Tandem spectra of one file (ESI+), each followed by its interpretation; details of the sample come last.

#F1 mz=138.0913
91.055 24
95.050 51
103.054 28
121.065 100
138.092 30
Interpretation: The ion is C8H12NO+. Observed at 13.1 min. Energy setting: 53.
Annotated peaks: m/z 138.092 C8H12NO+ (precursor); m/z 121.065 C8H9O+ loss of NH3; m/z 103.054 C8H7+ loss of H2O + NH3; m/z 95.050 C6H7O+ loss of C2H5N; m/z 91.055 C7H7+ loss of CH5NO

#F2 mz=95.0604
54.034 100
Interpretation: The ion is C5H7N2+. Observed at 13.3 min. Energy setting: 53.
Annotated peaks: m/z 54.034 C3H4N+ loss of C2H3N

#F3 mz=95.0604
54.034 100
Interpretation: The ion is C5H7N2+. Observed at 12.9 min. Energy setting: 53.
Annotated peaks: m/z 54.034 C3H4N+ loss of C2H3N

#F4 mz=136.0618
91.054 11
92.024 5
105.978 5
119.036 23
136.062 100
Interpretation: The ion is C5H6N5+. Observed at 13.2 min. Energy setting: 53.
Annotated peaks: m/z 136.062 C5H6N5+ (precursor); m/z 119.036 C5H3N4+ loss of NH3; m/z 92.024 C4H2N3+ loss of CH4N2

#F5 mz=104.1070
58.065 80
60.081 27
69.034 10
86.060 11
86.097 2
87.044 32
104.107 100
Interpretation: The ion is C5H14NO+. Possibly formed in the source. Observed at 12.8 min. Energy setting: 53.
Annotated peaks: m/z 104.107 C5H14NO+ (precursor); m/z 60.081 C3H10N+ loss of C2H4O; m/z 58.065 C3H8N+ loss of C2H6O

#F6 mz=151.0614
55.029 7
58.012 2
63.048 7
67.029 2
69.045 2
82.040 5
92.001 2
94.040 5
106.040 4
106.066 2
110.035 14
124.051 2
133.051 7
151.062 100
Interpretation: The ion is C6H7N4O+. Observed at 13.0 min. Energy setting: 53.
Annotated peaks: m/z 151.062 C6H7N4O+ (precursor); m/z 133.051 C6H5N4+ loss of H2O; m/z 124.051 C5H6N3O+ loss of HCN; m/z 110.035 C4H4N3O+ loss of C2H3N; m/z 106.040 C5H4N3+ loss of CH3NO; m/z 94.040 C4H4N3+ loss of C2H3NO; m/z 92.001 C4N2O+•; m/z 82.040 C3H4N3+ loss of C3H3NO; m/z 69.045 C3H5N2+ loss of C3H2N2O; m/z 67.029 C3H3N2+ loss of C3H4N2O; m/z 55.029 C2H3N2+ loss of C4H4N2O

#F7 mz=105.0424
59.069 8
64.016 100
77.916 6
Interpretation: The ion is C4H6N2Na+. This ion alone may not settle the call. Observed at 12.6 min. Energy setting: 53.
Annotated peaks: m/z 64.016 C2H3NNa+ loss of C2H3N

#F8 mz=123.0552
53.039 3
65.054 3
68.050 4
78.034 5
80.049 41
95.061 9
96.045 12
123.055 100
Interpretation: Level 2: Nicotinamide | C6H6N2O | [M+H]+ | n1cccc(C(N)=O)c1. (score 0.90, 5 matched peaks). Observed at 13.1 min. Energy setting: 53.
Annotated peaks: m/z 123.055 C6H7N2O+ (precursor); m/z 96.045 C5H6NO+ loss of HCN; m/z 80.049 C5H6N+ loss of HNCO; m/z 78.034 C5H4N+ loss of CH3NO; m/z 68.050 C4H6N+ loss of C2HNO; m/z 53.039 C4H5+ loss of C2H2N2O

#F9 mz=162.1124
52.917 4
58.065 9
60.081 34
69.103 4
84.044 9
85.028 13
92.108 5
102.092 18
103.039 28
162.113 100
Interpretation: The ion is C7H16NO3+. Observed at 12.7 min. Energy setting: 53.
Annotated peaks: m/z 162.113 C7H16NO3+ (precursor); m/z 103.039 C4H7O3+ loss of C3H9N; m/z 102.092 C5H12NO+ loss of C2H4O2; m/z 85.028 C4H5O2+ loss of C3H11NO; m/z 84.044 C4H6NO+ loss of C3H10O2; m/z 60.081 C3H10N+; m/z 58.065 C3H8N+

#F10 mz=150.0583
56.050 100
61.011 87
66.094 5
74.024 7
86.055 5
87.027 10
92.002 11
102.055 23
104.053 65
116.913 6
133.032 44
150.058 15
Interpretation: Methionine, C5H11NO2S, [M+H]+, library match (level 2). SMILES CSCCC(N)C(=O)O. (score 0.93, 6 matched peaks). Observed at 13.2 min. Energy setting: 53.
Annotated peaks: m/z 150.058 C5H12NO2S+ (precursor); m/z 133.032 C5H9O2S+ loss of NH3; m/z 104.053 C4H10NS+ loss of CH2O2; m/z 102.055 C4H8NO2+ loss of CH4S; m/z 87.027 C4H7S+ loss of CH5NO2; m/z 61.011 C2H5S+ loss of C3H7NO2; m/z 56.050 C3H6N+ loss of C2H6O2S

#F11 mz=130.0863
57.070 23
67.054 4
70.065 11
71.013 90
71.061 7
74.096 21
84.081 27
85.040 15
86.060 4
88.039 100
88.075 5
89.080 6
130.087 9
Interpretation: Likely formula C6H11NO2 ([M+H]+, ion C6H12NO2+). Observed at 13.1 min. Energy setting: 53.
Annotated peaks: m/z 130.087 C6H12NO2+ (precursor); m/z 88.075 C4H10NO+ loss of C2H2O; m/z 88.039 C3H6NO2+ loss of C3H6; m/z 86.060 C4H8NO+ loss of C2H4O; m/z 84.081 C5H10N+ loss of CH2O2; m/z 74.096 C4H12N+ loss of C2O2; m/z 71.013 C3H3O2+ loss of C3H9N; m/z 70.065 C4H8N+ loss of C2H4O2; m/z 57.070 C4H9+ loss of C2H3NO2
Possible structures for C6H11NO2 [M+H]+ (probability): CC(C)NC(=O)C=CO (in silico): 0.09; 3-propoxyprop-2-enamide, CCCOC=CC(N)=O: 0.03; 3-hydroxy-N-propylprop-2-enamide, CCCNC(=O)C=CO: 0.03; something else: 0.85

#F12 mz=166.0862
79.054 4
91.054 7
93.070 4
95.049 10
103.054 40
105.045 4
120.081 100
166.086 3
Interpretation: [M+H]+, C9H11NO2, NC(Cc1ccccc1)C(=O)O, Phenylalanine [level 2]. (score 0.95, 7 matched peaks). Observed at 12.7 min. Energy setting: 53.
Annotated peaks: m/z 166.086 C9H12NO2+ (precursor); m/z 120.081 C8H10N+ phenylalanine immonium; m/z 103.054 C8H7+ loss of CH5NO2; m/z 95.049 C6H7O+ loss of C3H5NO; m/z 93.070 C7H9+ (piece *Cc1ccccc1); m/z 91.054 C7H7+ benzyl/tropylium; m/z 79.054 C6H7+ (piece *c1ccccc1)

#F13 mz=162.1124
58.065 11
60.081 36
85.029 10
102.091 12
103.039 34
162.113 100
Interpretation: The ion is C7H16NO3+. Observed at 13.1 min. Energy setting: 53.
Annotated peaks: m/z 162.113 C7H16NO3+ (precursor); m/z 103.039 C4H7O3+ loss of C3H9N; m/z 102.091 C5H12NO+ loss of C2H4O2; m/z 85.029 C4H5O2+ loss of C3H11NO; m/z 60.081 C3H10N+; m/z 58.065 C3H8N+

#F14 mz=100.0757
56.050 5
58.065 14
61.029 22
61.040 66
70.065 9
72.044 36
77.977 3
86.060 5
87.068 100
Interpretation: The ion is C5H10NO+. Observed at 13.2 min. Energy setting: 53.
Annotated peaks: m/z 86.060 C4H8NO+ loss of CH2; m/z 72.044 C3H6NO+ loss of C2H4; m/z 70.065 C4H8N+ loss of CH2O; m/z 58.065 C3H8N+ loss of C2H2O; m/z 56.050 C3H6N+ loss of C2H4O

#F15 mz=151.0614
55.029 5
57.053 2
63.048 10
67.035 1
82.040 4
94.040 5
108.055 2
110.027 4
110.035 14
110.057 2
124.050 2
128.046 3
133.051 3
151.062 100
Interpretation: The ion is C6H7N4O+. Observed at 12.6 min. Energy setting: 53.
Annotated peaks: m/z 151.062 C6H7N4O+ (precursor); m/z 133.051 C6H5N4+ loss of H2O; m/z 124.050 C5H6N3O+ loss of HCN; m/z 110.035 C4H4N3O+ loss of C2H3N; m/z 108.055 C5H6N3+ loss of HNCO; m/z 94.040 C4H4N3+ loss of C2H3NO; m/z 82.040 C3H4N3+ loss of C3H3NO; m/z 55.029 C2H3N2+ loss of C4H4N2O

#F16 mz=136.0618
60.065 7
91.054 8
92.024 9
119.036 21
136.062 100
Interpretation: The ion is C5H6N5+. Class: Imidazopyrimidines. Observed at 12.9 min. Energy setting: 53.
Annotated peaks: m/z 136.062 C5H6N5+ (precursor); m/z 119.036 C5H3N4+ loss of NH3; m/z 92.024 C4H2N3+ loss of CH4N2

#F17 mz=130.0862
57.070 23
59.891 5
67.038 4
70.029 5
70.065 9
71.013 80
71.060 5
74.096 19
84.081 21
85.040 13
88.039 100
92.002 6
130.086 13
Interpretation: Likely formula C6H11NO2 ([M+H]+, ion C6H12NO2+). Observed at 12.8 min. Energy setting: 53.
Annotated peaks: m/z 130.086 C6H12NO2+ (precursor); m/z 88.039 C3H6NO2+ loss of C3H6; m/z 84.081 C5H10N+ loss of CH2O2; m/z 74.096 C4H12N+ loss of C2O2; m/z 71.013 C3H3O2+ loss of C3H9N; m/z 70.065 C4H8N+ loss of C2H4O2; m/z 70.029 C3H4NO+ loss of C3H8O; m/z 57.070 C4H9+ loss of C2H3NO2
Possible structures for C6H11NO2 [M+H]+ (probability): CC(C)NC(=O)C=CO (in silico): 0.09; 3-propoxyprop-2-enamide, CCCOC=CC(N)=O: 0.03; 3-hydroxy-N-propylprop-2-enamide, CCCNC(=O)C=CO: 0.03; something else: 0.85

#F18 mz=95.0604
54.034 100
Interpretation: The ion is C5H7N2+. Observed at 12.5 min. Energy setting: 53.
Annotated peaks: m/z 54.034 C3H4N+ loss of C2H3N

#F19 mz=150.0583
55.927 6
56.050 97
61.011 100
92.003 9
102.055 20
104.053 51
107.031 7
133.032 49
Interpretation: [M+H]+, C5H11NO2S, CSCCC(N)C(=O)O, Methionine [level 2]. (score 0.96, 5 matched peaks). Observed at 12.9 min. Energy setting: 53.
Annotated peaks: m/z 133.032 C5H9O2S+ loss of NH3; m/z 104.053 C4H10NS+ loss of CH2O2; m/z 102.055 C4H8NO2+ loss of CH4S; m/z 61.011 C2H5S+ loss of C3H7NO2; m/z 56.050 C3H6N+ loss of C2H6O2S

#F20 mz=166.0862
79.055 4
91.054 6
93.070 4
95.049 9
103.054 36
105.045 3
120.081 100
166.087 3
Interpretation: Putatively Phenylalanine (C9H11NO2, [M+H]+): NC(Cc1ccccc1)C(=O)O. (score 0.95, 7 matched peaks). Observed at 13.1 min. Energy setting: 53.
Annotated peaks: m/z 166.087 C9H12NO2+ (precursor); m/z 120.081 C8H10N+ phenylalanine immonium; m/z 103.054 C8H7+ loss of CH5NO2; m/z 95.049 C6H7O+ loss of C3H5NO; m/z 93.070 C7H9+ (piece *Cc1ccccc1); m/z 91.054 C7H7+ benzyl/tropylium; m/z 79.055 C6H7+ (piece *c1ccccc1)

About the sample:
Instrument: Thermo Q Exactive Orbitrap
Run type: pooled QC
Sample: sample source: Quality Control; treatment group: Quality Control; material: Duodenum; chromatography: HILIC; Merck SeQuant ZIC-HILIC (150 x 2.1 mm, 5 µm)
Data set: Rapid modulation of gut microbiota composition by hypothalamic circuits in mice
